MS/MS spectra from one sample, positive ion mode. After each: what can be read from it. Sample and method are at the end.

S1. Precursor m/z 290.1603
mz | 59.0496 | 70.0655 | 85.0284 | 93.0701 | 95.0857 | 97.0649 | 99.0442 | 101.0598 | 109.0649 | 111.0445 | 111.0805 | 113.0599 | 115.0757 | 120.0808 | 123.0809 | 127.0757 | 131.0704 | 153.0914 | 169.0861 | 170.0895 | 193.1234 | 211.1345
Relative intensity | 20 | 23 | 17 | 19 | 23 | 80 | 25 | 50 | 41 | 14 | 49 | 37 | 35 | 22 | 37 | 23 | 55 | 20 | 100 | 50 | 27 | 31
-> Composition C13H24NO6+; not identified further. Confidence 0.91. Retention time: 2.2 min.
Fragment ions: 193.1234: C12H17O2+ loss of CH7NO4; 169.0861: C9H13O3+; 153.0914: C9H13O2+; 131.0704: C6H11O3+; 127.0757: C7H11O2+; 115.0757: C6H11O2+; 113.0599: C6H9O2+; 111.0805: C7H11O+; 111.0445: C6H7O2+; 109.0649: C7H9O+; 101.0598: C5H9O2+; 99.0442: C5H7O2+; 97.0649: C6H9O+; 95.0857: C7H11+; 93.0701: C7H9+; 85.0284: C4H5O2+; 59.0496: C3H7O+

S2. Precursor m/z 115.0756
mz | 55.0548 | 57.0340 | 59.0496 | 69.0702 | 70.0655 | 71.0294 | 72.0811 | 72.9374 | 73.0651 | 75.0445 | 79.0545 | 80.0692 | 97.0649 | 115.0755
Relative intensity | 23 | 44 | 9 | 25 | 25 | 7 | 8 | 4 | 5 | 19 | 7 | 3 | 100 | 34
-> Precursor ion composition C6H11O2+; no structure assigned. Retention time: 2.1 min.
Fragment ions: 115.0755: C6H11O2+ precursor; 97.0649: C6H9O+ loss of H2O; 79.0545: C6H7+ loss of 2 H2O; 75.0445: C3H7O2+ loss of C3H4; 73.0651: C4H9O+ loss of C2H2O; 69.0702: C5H9+ loss of CH2O2; 59.0496: C3H7O+ loss of C3H4O; 57.0340: C3H5O+ loss of C3H6O; 55.0548: C4H7+ loss of C2H4O2

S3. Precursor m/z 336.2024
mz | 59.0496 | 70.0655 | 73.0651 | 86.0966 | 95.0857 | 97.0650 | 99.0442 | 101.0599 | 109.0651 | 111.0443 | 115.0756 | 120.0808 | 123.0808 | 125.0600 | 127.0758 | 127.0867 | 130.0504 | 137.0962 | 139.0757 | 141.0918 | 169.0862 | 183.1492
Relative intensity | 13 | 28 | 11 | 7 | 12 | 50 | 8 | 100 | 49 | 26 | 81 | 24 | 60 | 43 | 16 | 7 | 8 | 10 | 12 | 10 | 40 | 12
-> Composition C15H30NO7+; not identified further. Confidence 0.91. Retention time: 2.2 min.
Fragment ions: 169.0862: C9H13O3+; 141.0918: C8H13O2+; 139.0757: C8H11O2+; 137.0962: C9H13O+; 127.0758: C7H11O2+; 125.0600: C7H9O2+; 115.0756: C6H11O2+; 111.0443: C6H7O2+; 109.0651: C7H9O+; 101.0599: C5H9O2+; 99.0442: C5H7O2+; 97.0650: C6H9O+; 95.0857: C7H11+; 73.0651: C4H9O+; 59.0496: C3H7O+

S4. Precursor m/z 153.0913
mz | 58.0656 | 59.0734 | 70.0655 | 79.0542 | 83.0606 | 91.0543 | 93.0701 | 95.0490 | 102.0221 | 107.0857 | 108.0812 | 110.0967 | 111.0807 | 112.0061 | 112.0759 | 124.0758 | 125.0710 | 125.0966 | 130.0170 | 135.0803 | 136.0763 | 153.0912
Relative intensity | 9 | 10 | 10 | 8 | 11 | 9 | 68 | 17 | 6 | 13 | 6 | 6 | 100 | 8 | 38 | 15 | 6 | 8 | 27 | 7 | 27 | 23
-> Composition C9H13O2+; not identified further. Confidence 0.99. Retention time: 2.1 min.
Fragment ions: 153.0912: C9H13O2+ precursor; 135.0803: C9H11O+ loss of H2O; 125.0966: C8H13O+ loss of CO; 111.0807: C7H11O+ loss of C2H2O; 107.0857: C8H11+ loss of CH2O2; 95.0490: C6H7O+ loss of C3H6O; 93.0701: C7H9+ loss of C2H4O2; 91.0543: C7H7+ loss of C2H6O2; 79.0542: C6H7+ loss of C3H6O2

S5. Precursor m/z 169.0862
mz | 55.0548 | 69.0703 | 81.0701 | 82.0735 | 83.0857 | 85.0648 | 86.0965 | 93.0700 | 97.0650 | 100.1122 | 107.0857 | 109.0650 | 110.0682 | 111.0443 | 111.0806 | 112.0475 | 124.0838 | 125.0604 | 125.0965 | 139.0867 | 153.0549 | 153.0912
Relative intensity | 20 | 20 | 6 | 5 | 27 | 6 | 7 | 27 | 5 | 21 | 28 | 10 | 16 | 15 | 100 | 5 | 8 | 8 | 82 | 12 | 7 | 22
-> Composition C9H13O3+; not identified further. Confidence 1.00. Retention time: 2.2 min.
Fragment ions: 153.0549: C8H9O3+ loss of CH4; 125.0965: C8H13O+ loss of CO2; 125.0604: C7H9O2+ loss of C2H4O; 111.0806: C7H11O+ loss of C2H2O2; 111.0443: C6H7O2+ loss of C3H6O; 109.0650: C7H9O+ loss of C2H4O2; 107.0857: C8H11+ loss of CH2O3; 97.0650: C6H9O+ loss of C3H4O2; 93.0700: C7H9+ loss of C2H4O3; 85.0648: C5H9O+ loss of C4H4O2; 83.0857: C6H11+ loss of C3H2O3; 81.0701: C6H9+ loss of C3H4O3; 69.0703: C5H9+; 55.0548: C4H7+

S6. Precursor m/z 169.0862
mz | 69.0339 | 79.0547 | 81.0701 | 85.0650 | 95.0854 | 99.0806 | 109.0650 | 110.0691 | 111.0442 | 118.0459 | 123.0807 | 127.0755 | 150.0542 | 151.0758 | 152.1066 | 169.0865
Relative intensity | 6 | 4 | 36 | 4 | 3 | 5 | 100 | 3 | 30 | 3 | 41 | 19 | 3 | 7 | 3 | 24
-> Composition C9H13O3+; not identified further. Confidence 1.00. Retention time: 2.1 min.
Fragment ions: 169.0865: C9H13O3+ precursor; 151.0758: C9H11O2+ loss of H2O; 127.0755: C7H11O2+ loss of C2H2O; 111.0442: C6H7O2+ loss of C3H6O; 109.0650: C7H9O+ loss of C2H4O2; 99.0806: C6H11O+ loss of C3H2O2; 81.0701: C6H9+ loss of C3H4O3; 69.0339: C4H5O+

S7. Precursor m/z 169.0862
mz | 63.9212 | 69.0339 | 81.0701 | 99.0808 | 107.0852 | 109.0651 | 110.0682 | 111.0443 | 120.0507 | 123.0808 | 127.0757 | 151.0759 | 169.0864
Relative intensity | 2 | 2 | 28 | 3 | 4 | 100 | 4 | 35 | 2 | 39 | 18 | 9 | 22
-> Composition C9H13O3+; not identified further. Confidence 1.00. Retention time: 2.2 min.
Fragment ions: 169.0864: C9H13O3+ precursor; 151.0759: C9H11O2+ loss of H2O; 127.0757: C7H11O2+ loss of C2H2O; 111.0443: C6H7O2+ loss of C3H6O; 109.0651: C7H9O+ loss of C2H4O2; 107.0852: C8H11+ loss of CH2O3; 81.0701: C6H9+ loss of C3H4O3

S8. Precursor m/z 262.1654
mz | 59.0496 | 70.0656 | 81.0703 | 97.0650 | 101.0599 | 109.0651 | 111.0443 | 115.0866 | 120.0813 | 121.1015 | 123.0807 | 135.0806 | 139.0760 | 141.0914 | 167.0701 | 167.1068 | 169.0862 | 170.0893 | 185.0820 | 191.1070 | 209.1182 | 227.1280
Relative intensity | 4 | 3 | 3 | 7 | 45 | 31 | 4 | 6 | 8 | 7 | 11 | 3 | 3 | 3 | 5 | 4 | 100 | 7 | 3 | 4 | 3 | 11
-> C12H24NO5+; most likely C12H20O5 as [M+NH4]+. No structure assigned. Confidence 0.96. Retention time: 2.1 min.
Fragment ions: 227.1280: C12H19O4+ loss of H2O + NH3; 169.0862: C9H13O3+ loss of C3H11NO2; 167.1068: C10H15O2+ loss of C2H9NO3; 167.0701: C9H11O3+ loss of C3H13NO2; 121.1015: C9H13+; 111.0443: C6H7O2+; 109.0651: C7H9O+; 101.0599: C5H9O2+; 97.0650: C6H9O+

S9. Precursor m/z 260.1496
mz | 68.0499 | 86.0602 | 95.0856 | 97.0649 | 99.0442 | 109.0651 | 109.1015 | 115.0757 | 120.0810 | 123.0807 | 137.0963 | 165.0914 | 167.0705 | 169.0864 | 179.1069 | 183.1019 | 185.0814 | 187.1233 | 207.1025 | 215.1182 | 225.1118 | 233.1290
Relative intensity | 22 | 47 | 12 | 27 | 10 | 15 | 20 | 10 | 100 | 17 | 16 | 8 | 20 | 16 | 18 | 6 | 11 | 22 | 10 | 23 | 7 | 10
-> Composition C12H22NO5+; not identified further. Confidence 0.95. Retention time: 2.2 min.
Fragment ions: 225.1118: C12H17O4+ loss of H2O + NH3; 207.1025: C12H15O3+ loss of 2 H2O + NH3; 185.0814: C9H13O4+ loss of C3H9NO; 183.1019: C10H15O3+ loss of C2H7NO2; 179.1069: C11H15O2+ loss of CH7NO3; 169.0864: C9H13O3+ loss of C3H9NO2; 167.0705: C9H11O3+ loss of C3H11NO2; 165.0914: C10H13O2+ loss of C2H9NO3; 137.0963: C9H13O+; 115.0757: C6H11O2+; 109.1015: C8H13+; 109.0651: C7H9O+; 99.0442: C5H7O2+; 97.0649: C6H9O+; 95.0856: C7H11+

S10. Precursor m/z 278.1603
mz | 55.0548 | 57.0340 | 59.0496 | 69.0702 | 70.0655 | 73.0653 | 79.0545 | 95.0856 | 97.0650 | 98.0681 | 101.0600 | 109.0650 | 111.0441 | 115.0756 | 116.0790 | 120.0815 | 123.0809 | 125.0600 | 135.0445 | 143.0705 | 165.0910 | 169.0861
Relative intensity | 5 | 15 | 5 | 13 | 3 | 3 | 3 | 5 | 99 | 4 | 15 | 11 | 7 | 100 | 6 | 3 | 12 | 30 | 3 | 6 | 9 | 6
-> C12H24NO6+; most likely C12H20O6 as [M+NH4]+. No structure assigned. Confidence 0.92. Retention time: 2.2 min.
Fragment ions: 169.0861: C9H13O3+; 165.0910: C10H13O2+; 143.0705: C7H11O3+; 125.0600: C7H9O2+; 115.0756: C6H11O2+; 111.0441: C6H7O2+; 109.0650: C7H9O+; 101.0600: C5H9O2+; 97.0650: C6H9O+; 95.0856: C7H11+; 69.0702: C5H9+; 59.0496: C3H7O+; 57.0340: C3H5O+; 55.0548: C4H7+

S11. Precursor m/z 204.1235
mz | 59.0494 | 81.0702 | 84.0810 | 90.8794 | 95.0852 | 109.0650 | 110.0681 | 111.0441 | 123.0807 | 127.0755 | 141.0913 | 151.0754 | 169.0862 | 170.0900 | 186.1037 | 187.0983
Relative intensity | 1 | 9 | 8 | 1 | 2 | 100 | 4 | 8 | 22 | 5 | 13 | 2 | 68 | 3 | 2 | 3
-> Composition C9H18NO4+; not identified further. Likely class: Lactones. Confidence 1.00. Retention time: 2.2 min.
Fragment ions: 169.0862: C9H13O3+ loss of H2O + NH3; 141.0913: C8H13O2+ loss of CH5NO2; 127.0755: C7H11O2+ loss of C2H7NO2; 111.0441: C6H7O2+ loss of C3H11NO2; 109.0650: C7H9O+ loss of C2H9NO3; 81.0702: C6H9+

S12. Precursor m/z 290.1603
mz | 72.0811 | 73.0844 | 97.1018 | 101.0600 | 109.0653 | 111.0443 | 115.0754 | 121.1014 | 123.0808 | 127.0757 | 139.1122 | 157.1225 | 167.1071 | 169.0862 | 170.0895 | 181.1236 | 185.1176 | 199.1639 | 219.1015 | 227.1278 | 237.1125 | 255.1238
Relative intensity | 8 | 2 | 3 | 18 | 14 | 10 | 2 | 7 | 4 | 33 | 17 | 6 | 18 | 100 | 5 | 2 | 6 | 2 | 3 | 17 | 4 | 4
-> C13H24NO6+; most likely C13H20O6 as [M+NH4]+. No structure assigned. Confidence 0.92. Retention time: 2.2 min.
Fragment ions: 255.1238: C13H19O5+ loss of H2O + NH3; 227.1278: C12H19O4+ loss of CH5NO2; 185.1176: C10H17O3+; 169.0862: C9H13O3+; 167.1071: C10H15O2+; 157.1225: C9H17O2+; 139.1122: C9H15O+; 127.0757: C7H11O2+; 121.1014: C9H13+; 111.0443: C6H7O2+; 109.0653: C7H9O+; 101.0600: C5H9O2+
Candidates for C13H20O6 [M+NH4]+, with the chance of each: 6,8-dioxotridecanedioic acid, O=C(O)CCCCC(=O)CC(=O)CCCCC(=O)O 0.05; CCC1CC(=O)OC(C)CC(=O)OC(C)CC(=O)O1 0.03; CC(C)(CC(=O)CC(=O)CC(C)(C)C(=O)O)C(=O)O (in silico) 0.03; something else 0.89

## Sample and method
Organism: Homo sapiens
Acquired on: Q Exactive
Run details: treatment: peroxymonosulfate bleaching; method: C18 LC-MS/MS positive mode DDA, Q Exactive; material: tooth crown (enamel and dentin)
Study: phase 3 300 human teeth samples
Keywords: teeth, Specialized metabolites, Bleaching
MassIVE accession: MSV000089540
